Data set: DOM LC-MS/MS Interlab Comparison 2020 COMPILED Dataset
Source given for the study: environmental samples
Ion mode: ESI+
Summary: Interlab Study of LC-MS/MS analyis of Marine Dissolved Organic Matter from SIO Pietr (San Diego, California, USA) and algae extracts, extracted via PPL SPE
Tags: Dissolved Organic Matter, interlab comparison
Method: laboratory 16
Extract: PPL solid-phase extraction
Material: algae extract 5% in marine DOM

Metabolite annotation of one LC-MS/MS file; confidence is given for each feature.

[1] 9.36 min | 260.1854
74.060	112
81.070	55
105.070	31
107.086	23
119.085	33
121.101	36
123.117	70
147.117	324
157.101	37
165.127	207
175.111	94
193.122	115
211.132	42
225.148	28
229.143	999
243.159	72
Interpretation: The ion is C13H26NO4+. (p = 1.00).
Fragment ions: m/z 81.070 C6H9+ (C7H17NO4 lost) | m/z 123.117 C9H15+ (C4H11NO4 lost) | m/z 147.117 C11H15+ (C2H11NO4 lost) | m/z 165.127 C11H17O+ (C2H9NO3 lost) | m/z 175.111 C12H15O+ (CH11NO3 lost) | m/z 193.122 C12H17O2+ (CH9NO2 lost) | m/z 211.132 C12H19O3+ (CH7NO lost) | m/z 229.143 C12H21O4+ (CH5N lost) | m/z 243.159 C13H23O4+ (NH3 lost)

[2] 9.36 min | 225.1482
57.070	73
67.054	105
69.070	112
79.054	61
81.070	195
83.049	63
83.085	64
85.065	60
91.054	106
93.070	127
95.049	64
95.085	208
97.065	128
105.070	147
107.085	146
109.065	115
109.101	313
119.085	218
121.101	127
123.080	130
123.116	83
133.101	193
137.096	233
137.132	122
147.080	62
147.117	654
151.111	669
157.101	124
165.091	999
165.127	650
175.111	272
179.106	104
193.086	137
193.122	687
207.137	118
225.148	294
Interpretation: The ion is C13H21O3+. (p = 1.00).
Fragment ions: m/z 57.070 C4H9+ (C9H12O3 lost) | m/z 67.054 C5H7+ (C8H14O3 lost) | m/z 69.070 C5H9+ (C8H12O3 lost) | m/z 79.054 C6H7+ (C7H14O3 lost) | m/z 81.070 C6H9+ (C7H12O3 lost) | m/z 83.049 C5H7O+ (C8H14O2 lost) | m/z 83.085 C6H11+ (C7H10O3 lost) | m/z 85.065 C5H9O+ (C8H12O2 lost) | m/z 91.054 C7H7+ (C6H14O3 lost) | m/z 93.070 C7H9+ (C6H12O3 lost) | m/z 95.049 C6H7O+ (C7H14O2 lost) | m/z 95.085 C7H11+ (C6H10O3 lost) | m/z 97.065 C6H9O+ (C7H12O2 lost) | m/z 105.070 C8H9+ (C5H12O3 lost) | m/z 107.085 C8H11+ (C5H10O3 lost) | m/z 109.065 C7H9O+ (C6H12O2 lost) | m/z 109.101 C8H13+ (C5H8O3 lost) | m/z 119.085 C9H11+ (C4H10O3 lost) | m/z 121.101 C9H13+ (C4H8O3 lost) | m/z 123.080 C8H11O+ (C5H10O2 lost) | m/z 123.116 C9H15+ (C4H6O3 lost) | m/z 133.101 C10H13+ (C3H8O3 lost) | m/z 137.096 C9H13O+ (C4H8O2 lost) | m/z 137.132 C10H17+ (C3H4O3 lost) | m/z 147.080 C10H11O+ (C3H10O2 lost) | m/z 147.117 C11H15+ (C2H6O3 lost) | m/z 151.111 C10H15O+ (C3H6O2 lost) | m/z 157.101 C12H13+ (CH8O3 lost) | m/z 165.091 C10H13O2+ (C3H8O lost) | m/z 165.127 C11H17O+ (C2H4O2 lost) | m/z 175.111 C12H15O+ (CH6O2 lost) | m/z 179.106 C11H15O2+ (C2H6O lost) | m/z 193.122 C12H17O2+ (CH4O lost) | m/z 207.137 C13H19O2+ (H2O lost) | m/z 225.148 C13H21O3+ precursor

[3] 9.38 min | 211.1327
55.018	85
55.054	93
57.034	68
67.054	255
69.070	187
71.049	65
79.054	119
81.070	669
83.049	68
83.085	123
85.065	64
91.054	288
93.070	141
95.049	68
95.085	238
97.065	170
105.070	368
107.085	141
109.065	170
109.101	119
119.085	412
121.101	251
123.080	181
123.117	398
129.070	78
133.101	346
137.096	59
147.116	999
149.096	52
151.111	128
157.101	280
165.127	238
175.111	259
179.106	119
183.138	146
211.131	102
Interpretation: The ion is C12H19O3+. (p = 1.00).
Fragment ions: m/z 55.018 C3H3O+ (C9H16O2 lost) | m/z 55.054 C4H7+ (C8H12O3 lost) | m/z 57.034 C3H5O+ (C9H14O2 lost) | m/z 67.054 C5H7+ (C7H12O3 lost) | m/z 69.070 C5H9+ (C7H10O3 lost) | m/z 71.049 C4H7O+ (C8H12O2 lost) | m/z 79.054 C6H7+ (C6H12O3 lost) | m/z 81.070 C6H9+ (C6H10O3 lost) | m/z 83.049 C5H7O+ (C7H12O2 lost) | m/z 83.085 C6H11+ (C6H8O3 lost) | m/z 85.065 C5H9O+ (C7H10O2 lost) | m/z 91.054 C7H7+ (C5H12O3 lost) | m/z 93.070 C7H9+ (C5H10O3 lost) | m/z 95.049 C6H7O+ (C6H12O2 lost) | m/z 95.085 C7H11+ (C5H8O3 lost) | m/z 97.065 C6H9O+ (C6H10O2 lost) | m/z 105.070 C8H9+ (C4H10O3 lost) | m/z 107.085 C8H11+ (C4H8O3 lost) | m/z 109.065 C7H9O+ (C5H10O2 lost) | m/z 109.101 C8H13+ (C4H6O3 lost) | m/z 119.085 C9H11+ (C3H8O3 lost) | m/z 121.101 C9H13+ (C3H6O3 lost) | m/z 123.080 C8H11O+ (C4H8O2 lost) | m/z 123.117 C9H15+ (C3H4O3 lost) | m/z 129.070 C10H9+ (C2H10O3 lost) | m/z 133.101 C10H13+ (C2H6O3 lost) | m/z 137.096 C9H13O+ (C3H6O2 lost) | m/z 147.116 C11H15+ (CH2O2 + H2O lost) | m/z 149.096 C10H13O+ (C2H6O2 lost) | m/z 151.111 C10H15O+ (C2H4O2 lost) | m/z 157.101 C12H13+ (3 H2O lost) | m/z 165.127 C11H17O+ (CH2O2 lost) | m/z 175.111 C12H15O+ (2 H2O lost) | m/z 179.106 C11H15O2+ (CH4O lost) | m/z 183.138 C11H19O2+ (CO lost) | m/z 211.131 C12H19O3+ precursor

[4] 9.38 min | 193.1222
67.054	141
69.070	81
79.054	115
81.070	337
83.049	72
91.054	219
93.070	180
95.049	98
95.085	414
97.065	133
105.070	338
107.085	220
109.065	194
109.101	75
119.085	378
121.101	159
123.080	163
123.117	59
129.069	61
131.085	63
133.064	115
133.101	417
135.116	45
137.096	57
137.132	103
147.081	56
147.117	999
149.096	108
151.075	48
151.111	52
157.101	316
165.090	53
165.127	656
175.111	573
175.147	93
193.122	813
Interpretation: The ion is C12H17O2+. (p = 1.00).
Fragment ions: m/z 67.054 C5H7+ (C7H10O2 lost) | m/z 69.070 C5H9+ (C7H8O2 lost) | m/z 79.054 C6H7+ (C6H10O2 lost) | m/z 81.070 C6H9+ (C6H8O2 lost) | m/z 83.049 C5H7O+ (C7H10O lost) | m/z 91.054 C7H7+ (C5H10O2 lost) | m/z 93.070 C7H9+ (C5H8O2 lost) | m/z 95.049 C6H7O+ (C6H10O lost) | m/z 95.085 C7H11+ (C5H6O2 lost) | m/z 97.065 C6H9O+ (C6H8O lost) | m/z 105.070 C8H9+ (C4H8O2 lost) | m/z 107.085 C8H11+ (C4H6O2 lost) | m/z 109.065 C7H9O+ (C5H8O lost) | m/z 109.101 C8H13+ (C4H4O2 lost) | m/z 119.085 C9H11+ (C3H6O2 lost) | m/z 121.101 C9H13+ (C3H4O2 lost) | m/z 123.080 C8H11O+ (C4H6O lost) | m/z 123.117 C9H15+ (C3H2O2 lost) | m/z 129.069 C10H9+ (C2H8O2 lost) | m/z 131.085 C10H11+ (C2H6O2 lost) | m/z 133.064 C9H9O+ (C3H8O lost) | m/z 133.101 C10H13+ (C2H4O2 lost) | m/z 135.116 C10H15+ (C2H2O2 lost) | m/z 137.096 C9H13O+ (C3H4O lost) | m/z 137.132 C10H17+ (C2O2 lost) | m/z 147.081 C10H11O+ (C2H6O lost) | m/z 147.117 C11H15+ (CH2O2 lost) | m/z 149.096 C10H13O+ (C2H4O lost) | m/z 151.075 C9H11O2+ (C3H6 lost) | m/z 151.111 C10H15O+ (C2H2O lost) | m/z 157.101 C12H13+ (2 H2O lost) | m/z 165.090 C10H13O2+ (C2H4 lost) | m/z 165.127 C11H17O+ (CO lost) | m/z 175.111 C12H15O+ (H2O lost) | m/z 193.122 C12H17O2+ precursor

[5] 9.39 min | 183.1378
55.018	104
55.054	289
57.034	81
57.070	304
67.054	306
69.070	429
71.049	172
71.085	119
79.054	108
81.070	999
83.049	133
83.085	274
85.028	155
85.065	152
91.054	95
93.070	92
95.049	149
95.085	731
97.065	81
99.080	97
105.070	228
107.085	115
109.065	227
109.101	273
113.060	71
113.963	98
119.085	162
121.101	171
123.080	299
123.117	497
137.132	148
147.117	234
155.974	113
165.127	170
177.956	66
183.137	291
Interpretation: The ion is C11H19O2+. (p = 1.00).
Fragment ions: m/z 55.018 C3H3O+ (C8H16O lost) | m/z 55.054 C4H7+ (C7H12O2 lost) | m/z 57.034 C3H5O+ (C8H14O lost) | m/z 57.070 C4H9+ (C7H10O2 lost) | m/z 67.054 C5H7+ (C6H12O2 lost) | m/z 69.070 C5H9+ (C6H10O2 lost) | m/z 71.049 C4H7O+ (C7H12O lost) | m/z 71.085 C5H11+ (C6H8O2 lost) | m/z 79.054 C6H7+ (C5H12O2 lost) | m/z 81.070 C6H9+ (C5H10O2 lost) | m/z 83.049 C5H7O+ (C6H12O lost) | m/z 83.085 C6H11+ (C5H8O2 lost) | m/z 85.028 C4H5O2+ (C7H14 lost) | m/z 85.065 C5H9O+ (C6H10O lost) | m/z 91.054 C7H7+ (C4H12O2 lost) | m/z 93.070 C7H9+ (C4H10O2 lost) | m/z 95.049 C6H7O+ (C5H12O lost) | m/z 95.085 C7H11+ (C4H8O2 lost) | m/z 97.065 C6H9O+ (C5H10O lost) | m/z 99.080 C6H11O+ (C5H8O lost) | m/z 105.070 C8H9+ (C3H10O2 lost) | m/z 107.085 C8H11+ (C3H8O2 lost) | m/z 109.065 C7H9O+ (C4H10O lost) | m/z 109.101 C8H13+ (C3H6O2 lost) | m/z 113.060 C6H9O2+ (C5H10 lost) | m/z 119.085 C9H11+ (C2H8O2 lost) | m/z 121.101 C9H13+ (C2H6O2 lost) | m/z 123.080 C8H11O+ (C3H8O lost) | m/z 123.117 C9H15+ (C2H4O2 lost) | m/z 137.132 C10H17+ (CH2O2 lost) | m/z 147.117 C11H15+ (2 H2O lost) | m/z 165.127 C11H17O+ (H2O lost) | m/z 183.137 C11H19O2+ precursor

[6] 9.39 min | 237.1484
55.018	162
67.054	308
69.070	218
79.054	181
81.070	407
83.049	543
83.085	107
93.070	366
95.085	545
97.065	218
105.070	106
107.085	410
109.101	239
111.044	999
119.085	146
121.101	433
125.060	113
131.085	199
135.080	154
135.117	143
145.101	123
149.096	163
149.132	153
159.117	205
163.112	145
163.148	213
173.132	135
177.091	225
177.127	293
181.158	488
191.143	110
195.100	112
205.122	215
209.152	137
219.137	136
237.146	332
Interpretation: The ion is C14H21O3+. (p = 1.00).
Fragment ions: m/z 55.018 C3H3O+ (C11H18O2 lost) | m/z 67.054 C5H7+ (C9H14O3 lost) | m/z 69.070 C5H9+ (C9H12O3 lost) | m/z 79.054 C6H7+ (C8H14O3 lost) | m/z 81.070 C6H9+ (C8H12O3 lost) | m/z 83.049 C5H7O+ (C9H14O2 lost) | m/z 83.085 C6H11+ (C8H10O3 lost) | m/z 93.070 C7H9+ (C7H12O3 lost) | m/z 95.085 C7H11+ (C7H10O3 lost) | m/z 97.065 C6H9O+ (C8H12O2 lost) | m/z 105.070 C8H9+ (C6H12O3 lost) | m/z 107.085 C8H11+ (C6H10O3 lost) | m/z 109.101 C8H13+ (C6H8O3 lost) | m/z 111.044 C6H7O2+ (C8H14O lost) | m/z 119.085 C9H11+ (C5H10O3 lost) | m/z 121.101 C9H13+ (C5H8O3 lost) | m/z 125.060 C7H9O2+ (C7H12O lost) | m/z 131.085 C10H11+ (C4H10O3 lost) | m/z 135.080 C9H11O+ (C5H10O2 lost) | m/z 135.117 C10H15+ (C4H6O3 lost) | m/z 145.101 C11H13+ (C3H8O3 lost) | m/z 149.096 C10H13O+ (C4H8O2 lost) | m/z 149.132 C11H17+ (C3H4O3 lost) | m/z 159.117 C12H15+ (C2H6O3 lost) | m/z 163.112 C11H15O+ (C3H6O2 lost) | m/z 163.148 C12H19+ (C2H2O3 lost) | m/z 173.132 C13H17+ (CH2O2 + H2O lost) | m/z 177.091 C11H13O2+ (C3H8O lost) | m/z 177.127 C12H17O+ (C2H4O2 lost) | m/z 181.158 C12H21O+ (C2O2 lost) | m/z 191.143 C13H19O+ (CH2O2 lost) | m/z 205.122 C13H17O2+ (CH4O lost) | m/z 219.137 C14H19O2+ (H2O lost) | m/z 237.146 C14H21O3+ precursor

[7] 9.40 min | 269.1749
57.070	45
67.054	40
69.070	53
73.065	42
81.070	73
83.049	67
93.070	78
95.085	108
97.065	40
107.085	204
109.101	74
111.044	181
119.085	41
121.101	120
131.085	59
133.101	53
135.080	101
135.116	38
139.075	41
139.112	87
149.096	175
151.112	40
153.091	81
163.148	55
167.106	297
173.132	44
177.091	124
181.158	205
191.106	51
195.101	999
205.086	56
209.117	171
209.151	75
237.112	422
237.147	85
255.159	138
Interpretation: The ion is C15H25O4+. (p = 0.99).
Fragment ions: m/z 57.070 C4H9+ | m/z 67.054 C5H7+ | m/z 69.070 C5H9+ | m/z 73.065 C4H9O+ (C11H16O3 lost) | m/z 81.070 C6H9+ (C9H16O4 lost) | m/z 83.049 C5H7O+ (C10H18O3 lost) | m/z 93.070 C7H9+ (C8H16O4 lost) | m/z 95.085 C7H11+ (C8H14O4 lost) | m/z 107.085 C8H11+ (C7H14O4 lost) | m/z 109.101 C8H13+ (C7H12O4 lost) | m/z 111.044 C6H7O2+ (C9H18O2 lost) | m/z 119.085 C9H11+ (C6H14O4 lost) | m/z 121.101 C9H13+ (C6H12O4 lost) | m/z 131.085 C10H11+ (C5H14O4 lost) | m/z 133.101 C10H13+ (C5H12O4 lost) | m/z 135.080 C9H11O+ (C6H14O3 lost) | m/z 139.075 C8H11O2+ (C7H14O2 lost) | m/z 139.112 C9H15O+ (C6H10O3 lost) | m/z 149.096 C10H13O+ (C5H12O3 lost) | m/z 153.091 C9H13O2+ (C6H12O2 lost) | m/z 163.148 C12H19+ (C3H6O4 lost) | m/z 167.106 C10H15O2+ (C5H10O2 lost) | m/z 173.132 C13H17+ (C2H8O4 lost) | m/z 181.158 C12H21O+ (C3H4O3 lost) | m/z 191.106 C12H15O2+ (C3H10O2 lost) | m/z 195.101 C11H15O3+ (C4H10O lost) | m/z 209.117 C12H17O3+ (C3H8O lost) | m/z 237.147 C14H21O3+ (CH4O lost) | m/z 255.159 C14H23O4+ (CH2 lost)

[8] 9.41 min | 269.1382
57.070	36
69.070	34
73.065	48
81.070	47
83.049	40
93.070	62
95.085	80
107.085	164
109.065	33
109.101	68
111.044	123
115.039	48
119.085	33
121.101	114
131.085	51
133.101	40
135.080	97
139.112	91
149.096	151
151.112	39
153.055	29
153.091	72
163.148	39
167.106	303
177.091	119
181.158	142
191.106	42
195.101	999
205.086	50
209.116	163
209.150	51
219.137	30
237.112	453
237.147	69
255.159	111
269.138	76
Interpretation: C14H21O5+; most likely C14H20O5 as [M+H]+. No structure assigned. (p = 0.95).
Fragment ions: m/z 73.065 C4H9O+ (C10H12O4 lost) | m/z 81.070 C6H9+ (C8H12O5 lost) | m/z 93.070 C7H9+ (C7H12O5 lost) | m/z 95.085 C7H11+ (C7H10O5 lost) | m/z 107.085 C8H11+ (C6H10O5 lost) | m/z 109.101 C8H13+ (C6H8O5 lost) | m/z 111.044 C6H7O2+ (C8H14O3 lost) | m/z 115.039 C5H7O3+ (C9H14O2 lost) | m/z 121.101 C9H13+ (C5H8O5 lost) | m/z 131.085 C10H11+ (C4H10O5 lost) | m/z 135.080 C9H11O+ (C5H10O4 lost) | m/z 139.112 C9H15O+ (C5H6O4 lost) | m/z 149.096 C10H13O+ (C4H8O4 lost) | m/z 153.091 C9H13O2+ (C5H8O3 lost) | m/z 167.106 C10H15O2+ (C4H6O3 lost) | m/z 177.091 C11H13O2+ (C3H8O3 lost) | m/z 181.158 C12H21O+ (C2O4 lost) | m/z 191.106 C12H15O2+ (C2H6O3 lost) | m/z 195.101 C11H15O3+ (C3H6O2 lost) | m/z 205.086 C12H13O3+ (C2H8O2 lost) | m/z 209.116 C12H17O3+ (C2H4O2 lost) | m/z 237.112 C13H17O4+ (CH4O lost) | m/z 269.138 C14H21O5+ precursor

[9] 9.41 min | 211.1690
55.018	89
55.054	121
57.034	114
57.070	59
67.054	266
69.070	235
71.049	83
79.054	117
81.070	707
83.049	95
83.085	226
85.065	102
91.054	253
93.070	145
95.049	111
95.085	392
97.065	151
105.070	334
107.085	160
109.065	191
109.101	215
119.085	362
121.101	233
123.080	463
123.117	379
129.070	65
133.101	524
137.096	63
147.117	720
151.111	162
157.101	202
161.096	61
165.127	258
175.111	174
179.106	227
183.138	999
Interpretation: The ion is C13H23O2+. (p = 0.97).
Fragment ions: m/z 55.018 C3H3O+ (C10H20O lost) | m/z 55.054 C4H7+ (C9H16O2 lost) | m/z 57.034 C3H5O+ (C10H18O lost) | m/z 57.070 C4H9+ (C9H14O2 lost) | m/z 67.054 C5H7+ (C8H16O2 lost) | m/z 69.070 C5H9+ (C8H14O2 lost) | m/z 71.049 C4H7O+ (C9H16O lost) | m/z 79.054 C6H7+ (C7H16O2 lost) | m/z 81.070 C6H9+ (C7H14O2 lost) | m/z 83.049 C5H7O+ (C8H16O lost) | m/z 83.085 C6H11+ (C7H12O2 lost) | m/z 85.065 C5H9O+ (C8H14O lost) | m/z 91.054 C7H7+ (C6H16O2 lost) | m/z 93.070 C7H9+ (C6H14O2 lost) | m/z 95.049 C6H7O+ (C7H16O lost) | m/z 95.085 C7H11+ (C6H12O2 lost) | m/z 97.065 C6H9O+ (C7H14O lost) | m/z 105.070 C8H9+ (C5H14O2 lost) | m/z 107.085 C8H11+ (C5H12O2 lost) | m/z 109.065 C7H9O+ (C6H14O lost) | m/z 109.101 C8H13+ (C5H10O2 lost) | m/z 121.101 C9H13+ (C4H10O2 lost) | m/z 123.080 C8H11O+ (C5H12O lost) | m/z 123.117 C9H15+ (C4H8O2 lost) | m/z 133.101 C10H13+ (C3H10O2 lost) | m/z 137.096 C9H13O+ (C4H10O lost) | m/z 147.117 C11H15+ (C2H8O2 lost) | m/z 151.111 C10H15O+ (C3H8O lost) | m/z 165.127 C11H17O+ (C2H6O lost) | m/z 183.138 C11H19O2+ (C2H4 lost)

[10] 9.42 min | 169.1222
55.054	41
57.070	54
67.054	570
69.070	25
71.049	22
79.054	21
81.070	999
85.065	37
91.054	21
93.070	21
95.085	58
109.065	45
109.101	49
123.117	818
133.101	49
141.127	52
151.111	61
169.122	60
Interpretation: The ion is C10H17O2+. (p = 1.00).
Fragment ions: m/z 55.054 C4H7+ (C6H10O2 lost) | m/z 57.070 C4H9+ (C6H8O2 lost) | m/z 67.054 C5H7+ (C5H10O2 lost) | m/z 81.070 C6H9+ (C4H8O2 lost) | m/z 95.085 C7H11+ (C3H6O2 lost) | m/z 109.065 C7H9O+ (C3H8O lost) | m/z 109.101 C8H13+ (C2H4O2 lost) | m/z 123.117 C9H15+ (CH2O2 lost) | m/z 133.101 C10H13+ (2 H2O lost) | m/z 141.127 C9H17O+ (CO lost) | m/z 151.111 C10H15O+ (H2O lost) | m/z 169.122 C10H17O2+ precursor

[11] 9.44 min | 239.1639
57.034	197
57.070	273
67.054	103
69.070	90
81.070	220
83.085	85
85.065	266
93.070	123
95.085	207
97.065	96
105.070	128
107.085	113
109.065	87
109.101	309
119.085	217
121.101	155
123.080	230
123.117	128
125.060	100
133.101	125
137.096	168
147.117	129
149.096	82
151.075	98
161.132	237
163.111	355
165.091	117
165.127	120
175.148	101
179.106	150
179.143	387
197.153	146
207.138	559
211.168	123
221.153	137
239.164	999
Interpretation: Level 3: related to the [M+H]+ ion of Methyl jasmonate, CCC=CCC1C(=O)CCC1CC(=O)OC, with +CH2 (+14.0157 Da). That gives C14H22O3 ([M+H]+). The link is tentative.
Fragment ions: m/z 57.034 C3H5O+ (C11H18O2 lost) | m/z 57.070 C4H9+ (C10H14O3 lost) | m/z 67.054 C5H7+ (C9H16O3 lost) | m/z 69.070 C5H9+ (C9H14O3 lost) | m/z 81.070 C6H9+ (C8H14O3 lost) | m/z 83.085 C6H11+ (C8H12O3 lost) | m/z 85.065 C5H9O+ (C9H14O2 lost) | m/z 93.070 C7H9+ (C7H14O3 lost) | m/z 95.085 C7H11+ (C7H12O3 lost) | m/z 97.065 C6H9O+ (C8H14O2 lost) | m/z 105.070 C8H9+ (C6H14O3 lost) | m/z 107.085 C8H11+ (C6H12O3 lost) | m/z 109.065 C7H9O+ (C7H14O2 lost) | m/z 109.101 C8H13+ (C6H10O3 lost) | m/z 119.085 C9H11+ (C5H12O3 lost) | m/z 121.101 C9H13+ (C5H10O3 lost) | m/z 123.080 C8H11O+ (C6H12O2 lost) | m/z 123.117 C9H15+ (C5H8O3 lost) | m/z 133.101 C10H13+ (C4H10O3 lost) | m/z 137.096 C9H13O+ (C5H10O2 lost) | m/z 147.117 C11H15+ (C3H8O3 lost) | m/z 149.096 C10H13O+ (C4H10O2 lost) | m/z 151.075 C9H11O2+ (C5H12O lost) | m/z 161.132 C12H17+ (C2H6O3 lost) | m/z 163.111 C11H15O+ (C3H8O2 lost) | m/z 165.091 C10H13O2+ (C4H10O lost) | m/z 165.127 C11H17O+ (C3H6O2 lost) | m/z 175.148 C13H19+ (CH2O2 + H2O lost) | m/z 179.106 C11H15O2+ (C3H8O lost) | m/z 179.143 C12H19O+ (C2H4O2 lost) | m/z 207.138 C13H19O2+ (CH4O lost) | m/z 221.153 C14H21O2+ (H2O lost) | m/z 239.164 C14H23O3+ precursor

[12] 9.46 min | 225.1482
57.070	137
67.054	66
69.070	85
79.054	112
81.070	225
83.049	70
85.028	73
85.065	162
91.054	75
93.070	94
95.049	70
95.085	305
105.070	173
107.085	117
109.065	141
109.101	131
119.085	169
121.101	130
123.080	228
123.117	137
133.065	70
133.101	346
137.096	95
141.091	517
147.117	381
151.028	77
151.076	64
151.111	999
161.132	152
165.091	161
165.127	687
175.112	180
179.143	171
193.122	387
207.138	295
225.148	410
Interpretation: C13H21O3+; most likely C13H20O3 as [M+H]+. No structure assigned. (p = 0.99).
Fragment ions: m/z 57.070 C4H9+ (C9H12O3 lost) | m/z 67.054 C5H7+ (C8H14O3 lost) | m/z 69.070 C5H9+ (C8H12O3 lost) | m/z 79.054 C6H7+ (C7H14O3 lost) | m/z 81.070 C6H9+ (C7H12O3 lost) | m/z 83.049 C5H7O+ (C8H14O2 lost) | m/z 85.028 C4H5O2+ (C9H16O lost) | m/z 85.065 C5H9O+ (C8H12O2 lost) | m/z 91.054 C7H7+ (C6H14O3 lost) | m/z 93.070 C7H9+ (C6H12O3 lost) | m/z 95.049 C6H7O+ (C7H14O2 lost) | m/z 95.085 C7H11+ (C6H10O3 lost) | m/z 105.070 C8H9+ (C5H12O3 lost) | m/z 107.085 C8H11+ (C5H10O3 lost) | m/z 109.065 C7H9O+ (C6H12O2 lost) | m/z 109.101 C8H13+ (C5H8O3 lost) | m/z 119.085 C9H11+ (C4H10O3 lost) | m/z 121.101 C9H13+ (C4H8O3 lost) | m/z 123.080 C8H11O+ (C5H10O2 lost) | m/z 123.117 C9H15+ (C4H6O3 lost) | m/z 133.101 C10H13+ (C3H8O3 lost) | m/z 137.096 C9H13O+ (C4H8O2 lost) | m/z 141.091 C8H13O2+ (C5H8O lost) | m/z 147.117 C11H15+ (C2H6O3 lost) | m/z 151.076 C9H11O2+ (C4H10O lost) | m/z 151.111 C10H15O+ (C3H6O2 lost) | m/z 161.132 C12H17+ (CH2O2 + H2O lost) | m/z 165.091 C10H13O2+ (C3H8O lost) | m/z 165.127 C11H17O+ (C2H4O2 lost) | m/z 175.112 C12H15O+ (CH6O2 lost) | m/z 179.143 C12H19O+ (CH2O2 lost) | m/z 193.122 C12H17O2+ (CH4O lost) | m/z 207.138 C13H19O2+ (H2O lost) | m/z 225.148 C13H21O3+ precursor

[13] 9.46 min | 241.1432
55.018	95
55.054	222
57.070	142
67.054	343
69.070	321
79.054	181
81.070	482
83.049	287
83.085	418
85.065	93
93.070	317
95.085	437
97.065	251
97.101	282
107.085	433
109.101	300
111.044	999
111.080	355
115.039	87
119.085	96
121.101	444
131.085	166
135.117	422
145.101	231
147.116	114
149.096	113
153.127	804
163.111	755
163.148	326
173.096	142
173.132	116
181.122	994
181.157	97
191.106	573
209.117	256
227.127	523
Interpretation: The ion is C13H21O4+. (p = 0.99).
Fragment ions: m/z 55.018 C3H3O+ (C10H18O3 lost) | m/z 55.054 C4H7+ (C9H14O4 lost) | m/z 57.070 C4H9+ (C9H12O4 lost) | m/z 67.054 C5H7+ (C8H14O4 lost) | m/z 69.070 C5H9+ (C8H12O4 lost) | m/z 79.054 C6H7+ (C7H14O4 lost) | m/z 81.070 C6H9+ (C7H12O4 lost) | m/z 83.049 C5H7O+ (C8H14O3 lost) | m/z 83.085 C6H11+ (C7H10O4 lost) | m/z 85.065 C5H9O+ (C8H12O3 lost) | m/z 93.070 C7H9+ (C6H12O4 lost) | m/z 95.085 C7H11+ (C6H10O4 lost) | m/z 97.065 C6H9O+ (C7H12O3 lost) | m/z 97.101 C7H13+ (C6H8O4 lost) | m/z 107.085 C8H11+ (C5H10O4 lost) | m/z 109.101 C8H13+ (C5H8O4 lost) | m/z 111.044 C6H7O2+ (C7H14O2 lost) | m/z 111.080 C7H11O+ (C6H10O3 lost) | m/z 115.039 C5H7O3+ (C8H14O lost) | m/z 119.085 C9H11+ (C4H10O4 lost) | m/z 121.101 C9H13+ (C4H8O4 lost) | m/z 131.085 C10H11+ (C3H10O4 lost) | m/z 135.117 C10H15+ (C3H6O4 lost) | m/z 145.101 C11H13+ (C2H8O4 lost) | m/z 147.116 C11H15+ (C2H6O4 lost) | m/z 149.096 C10H13O+ (C3H8O3 lost) | m/z 153.127 C10H17O+ (C3H4O3 lost) | m/z 163.111 C11H15O+ (C2H6O3 lost) | m/z 163.148 C12H19+ (CH2O4 lost) | m/z 173.096 C12H13O+ (CH8O3 lost) | m/z 181.122 C11H17O2+ (C2H4O2 lost) | m/z 191.106 C12H15O2+ (CH6O2 lost) | m/z 209.117 C12H17O3+ (CH4O lost) | m/z 227.127 C12H19O4+ (CH2 lost)
Possible structures for C13H20O4 [M+H]+ (probability): methyl 7-(3-hydroxy-5-oxocyclopenten-1-yl)heptanoate, COC(=O)CCCCCCC1=CC(O)CC1=O 0.09 | methyl 7-(2,5-dioxocyclopentyl)heptanoate, COC(=O)CCCCCCC1C(=O)CCC1=O 0.09 | methyl 7-(2-methyl-5-oxo-2H-furan-4-yl)heptanoate, COC(=O)CCCCCCC1=CC(C)OC1=O 0.04 | methyl 7-(4-hydroxy-5-oxocyclopenten-1-yl)heptanoate, COC(=O)CCCCCCC1=CCC(O)C1=O 0.04 | other 0.74

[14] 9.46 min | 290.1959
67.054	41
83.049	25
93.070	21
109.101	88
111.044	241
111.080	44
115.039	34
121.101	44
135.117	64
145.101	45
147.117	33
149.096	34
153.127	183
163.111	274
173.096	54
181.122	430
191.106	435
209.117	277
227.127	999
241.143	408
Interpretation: Level 3: related to the [M+NH4]+ ion of 4-Oxododecanedioic acid, O=C(O)CCCCCCCC(=O)CCC(=O)O, with +C2H4 (+28.0313 Da). Ion C14H28NO5+, neutral C14H24O5. The link is tentative.
Fragment ions: m/z 83.049 C5H7O+ | m/z 93.070 C7H9+ (C7H19NO5 lost) | m/z 109.101 C8H13+ (C6H15NO5 lost) | m/z 111.044 C6H7O2+ (C8H21NO3 lost) | m/z 111.080 C7H11O+ (C7H17NO4 lost) | m/z 121.101 C9H13+ (C5H15NO5 lost) | m/z 135.117 C10H15+ (C4H13NO5 lost) | m/z 145.101 C11H13+ (C3H15NO5 lost) | m/z 147.117 C11H15+ (C3H13NO5 lost) | m/z 149.096 C10H13O+ (C4H15NO4 lost) | m/z 153.127 C10H17O+ (C4H11NO4 lost) | m/z 163.111 C11H15O+ (C3H13NO4 lost) | m/z 173.096 C12H13O+ (C2H15NO4 lost) | m/z 181.122 C11H17O2+ (C3H11NO3 lost) | m/z 191.106 C12H15O2+ (C2H13NO3 lost) | m/z 209.117 C12H17O3+ (C2H11NO2 lost) | m/z 227.127 C12H19O4+ (C2H9NO lost)

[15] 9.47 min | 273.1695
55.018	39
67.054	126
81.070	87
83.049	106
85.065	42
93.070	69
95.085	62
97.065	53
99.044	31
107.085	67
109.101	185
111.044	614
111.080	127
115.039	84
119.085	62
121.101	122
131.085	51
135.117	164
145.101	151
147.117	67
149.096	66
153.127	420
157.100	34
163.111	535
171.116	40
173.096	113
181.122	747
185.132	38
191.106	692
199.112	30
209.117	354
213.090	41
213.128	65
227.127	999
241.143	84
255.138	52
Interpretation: C14H25O5+; most likely C14H24O5 as [M+H]+. No structure assigned. (p = 1.00).
Fragment ions: m/z 67.054 C5H7+ | m/z 81.070 C6H9+ (C8H16O5 lost) | m/z 83.049 C5H7O+ (C9H18O4 lost) | m/z 85.065 C5H9O+ (C9H16O4 lost) | m/z 93.070 C7H9+ (C7H16O5 lost) | m/z 95.085 C7H11+ (C7H14O5 lost) | m/z 97.065 C6H9O+ (C8H16O4 lost) | m/z 107.085 C8H11+ (C6H14O5 lost) | m/z 109.101 C8H13+ (C6H12O5 lost) | m/z 111.044 C6H7O2+ (C8H18O3 lost) | m/z 111.080 C7H11O+ (C7H14O4 lost) | m/z 115.039 C5H7O3+ (C9H18O2 lost) | m/z 119.085 C9H11+ (C5H14O5 lost) | m/z 121.101 C9H13+ (C5H12O5 lost) | m/z 131.085 C10H11+ (C4H14O5 lost) | m/z 135.117 C10H15+ (C4H10O5 lost) | m/z 145.101 C11H13+ (C3H12O5 lost) | m/z 147.117 C11H15+ (C3H10O5 lost) | m/z 149.096 C10H13O+ (C4H12O4 lost) | m/z 153.127 C10H17O+ (C4H8O4 lost) | m/z 163.111 C11H15O+ (C3H10O4 lost) | m/z 173.096 C12H13O+ (C2H12O4 lost) | m/z 181.122 C11H17O2+ (C3H8O3 lost) | m/z 191.106 C12H15O2+ (C2H10O3 lost) | m/z 209.117 C12H17O3+ (C2H8O2 lost) | m/z 227.127 C12H19O4+ (C2H6O lost) | m/z 241.143 C13H21O4+ (CH4O lost)

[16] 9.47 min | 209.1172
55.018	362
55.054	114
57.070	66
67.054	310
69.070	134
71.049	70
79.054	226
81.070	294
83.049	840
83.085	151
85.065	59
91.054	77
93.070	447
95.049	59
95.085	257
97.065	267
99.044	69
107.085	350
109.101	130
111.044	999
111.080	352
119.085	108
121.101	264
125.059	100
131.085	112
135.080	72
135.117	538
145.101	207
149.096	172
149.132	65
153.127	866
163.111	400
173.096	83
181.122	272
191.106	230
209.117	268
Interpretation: The ion is C12H17O3+. (p = 1.00).
Fragment ions: m/z 55.018 C3H3O+ (C9H14O2 lost) | m/z 55.054 C4H7+ (C8H10O3 lost) | m/z 57.070 C4H9+ (C8H8O3 lost) | m/z 67.054 C5H7+ (C7H10O3 lost) | m/z 69.070 C5H9+ (C7H8O3 lost) | m/z 71.049 C4H7O+ (C8H10O2 lost) | m/z 79.054 C6H7+ (C6H10O3 lost) | m/z 81.070 C6H9+ (C6H8O3 lost) | m/z 83.049 C5H7O+ (C7H10O2 lost) | m/z 83.085 C6H11+ (C6H6O3 lost) | m/z 85.065 C5H9O+ (C7H8O2 lost) | m/z 91.054 C7H7+ (C5H10O3 lost) | m/z 93.070 C7H9+ (C5H8O3 lost) | m/z 95.049 C6H7O+ (C6H10O2 lost) | m/z 95.085 C7H11+ (C5H6O3 lost) | m/z 97.065 C6H9O+ (C6H8O2 lost) | m/z 99.044 C5H7O2+ (C7H10O lost) | m/z 107.085 C8H11+ (C4H6O3 lost) | m/z 109.101 C8H13+ (C4H4O3 lost) | m/z 111.044 C6H7O2+ (C6H10O lost) | m/z 111.080 C7H11O+ (C5H6O2 lost) | m/z 119.085 C9H11+ (C3H6O3 lost) | m/z 121.101 C9H13+ (C3H4O3 lost) | m/z 125.059 C7H9O2+ (C5H8O lost) | m/z 131.085 C10H11+ (C2H6O3 lost) | m/z 135.080 C9H11O+ (C3H6O2 lost) | m/z 135.117 C10H15+ (C2H2O3 lost) | m/z 145.101 C11H13+ (CH2O2 + H2O lost) | m/z 149.096 C10H13O+ (C2H4O2 lost) | m/z 153.127 C10H17O+ (C2O2 lost) | m/z 163.111 C11H15O+ (CH2O2 lost) | m/z 173.096 C12H13O+ (2 H2O lost) | m/z 181.122 C11H17O2+ (CO lost) | m/z 191.106 C12H15O2+ (H2O lost) | m/z 209.117 C12H17O3+ precursor

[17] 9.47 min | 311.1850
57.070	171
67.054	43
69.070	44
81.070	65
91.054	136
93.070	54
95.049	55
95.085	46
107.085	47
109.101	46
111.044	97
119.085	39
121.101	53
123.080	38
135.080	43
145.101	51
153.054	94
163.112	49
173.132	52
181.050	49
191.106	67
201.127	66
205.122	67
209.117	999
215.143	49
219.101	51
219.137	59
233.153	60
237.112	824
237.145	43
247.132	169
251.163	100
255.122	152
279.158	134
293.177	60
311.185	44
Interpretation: The ion is C17H27O5+. (p = 0.99).
Fragment ions: m/z 57.070 C4H9+ | m/z 67.054 C5H7+ | m/z 69.070 C5H9+ | m/z 81.070 C6H9+ | m/z 91.054 C7H7+ | m/z 93.070 C7H9+ | m/z 95.049 C6H7O+ | m/z 95.085 C7H11+ | m/z 107.085 C8H11+ | m/z 109.101 C8H13+ | m/z 111.044 C6H7O2+ | m/z 121.101 C9H13+ (C8H14O5 lost) | m/z 135.080 C9H11O+ (C8H16O4 lost) | m/z 145.101 C11H13+ (C6H14O5 lost) | m/z 153.054 C8H9O3+ (C9H18O2 lost) | m/z 163.112 C11H15O+ (C6H12O4 lost) | m/z 173.132 C13H17+ (C4H10O5 lost) | m/z 181.050 C9H9O4+ (C8H18O lost) | m/z 191.106 C12H15O2+ (C5H12O3 lost) | m/z 201.127 C14H17O+ (C3H10O4 lost) | m/z 205.122 C13H17O2+ (C4H10O3 lost) | m/z 209.117 C12H17O3+ (C5H10O2 lost) | m/z 215.143 C15H19O+ (C2H8O4 lost) | m/z 219.137 C14H19O2+ (C3H8O3 lost) | m/z 233.153 C15H21O2+ (C2H6O3 lost) | m/z 237.112 C13H17O4+ (C4H10O lost) | m/z 247.132 C15H19O3+ (C2H8O2 lost) | m/z 251.163 C15H23O3+ (C2H4O2 lost) | m/z 255.122 C13H19O5+ (C4H8 lost) | m/z 279.158 C16H23O4+ (CH4O lost) | m/z 311.185 C17H27O5+ precursor

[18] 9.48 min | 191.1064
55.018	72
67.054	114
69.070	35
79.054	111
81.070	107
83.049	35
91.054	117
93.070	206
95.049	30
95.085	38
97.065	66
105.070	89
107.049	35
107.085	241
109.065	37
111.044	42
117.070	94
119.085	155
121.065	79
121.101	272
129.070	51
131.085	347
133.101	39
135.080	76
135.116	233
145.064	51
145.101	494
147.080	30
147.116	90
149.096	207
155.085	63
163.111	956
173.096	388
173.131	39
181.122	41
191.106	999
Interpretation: The ion is C12H15O2+. (p = 1.00) Possibly an in-source product of 13.
Fragment ions: m/z 55.018 C3H3O+ (C9H12O lost) | m/z 67.054 C5H7+ (C7H8O2 lost) | m/z 79.054 C6H7+ (C6H8O2 lost) | m/z 81.070 C6H9+ (C6H6O2 lost) | m/z 91.054 C7H7+ (C5H8O2 lost) | m/z 93.070 C7H9+ (C5H6O2 lost) | m/z 97.065 C6H9O+ (C6H6O lost) | m/z 105.070 C8H9+ (C4H6O2 lost) | m/z 107.085 C8H11+ (C4H4O2 lost) | m/z 111.044 C6H7O2+ (C6H8 lost) | m/z 117.070 C9H9+ (C3H6O2 lost) | m/z 119.085 C9H11+ (C3H4O2 lost) | m/z 121.065 C8H9O+ (C4H6O lost) | m/z 121.101 C9H13+ (C3H2O2 lost) | m/z 129.070 C10H9+ (C2H6O2 lost) | m/z 131.085 C10H11+ (C2H4O2 lost) | m/z 133.101 C10H13+ (C2H2O2 lost) | m/z 135.080 C9H11O+ (C3H4O lost) | m/z 135.116 C10H15+ (C2O2 lost) | m/z 145.064 C10H9O+ (C2H6O lost) | m/z 145.101 C11H13+ (CH2O2 lost) | m/z 147.116 C11H15+ (CO2 lost) | m/z 149.096 C10H13O+ (C2H2O lost) | m/z 155.085 C12H11+ (2 H2O lost) | m/z 163.111 C11H15O+ (CO lost) | m/z 173.096 C12H13O+ (H2O lost) | m/z 191.106 C12H15O2+ precursor
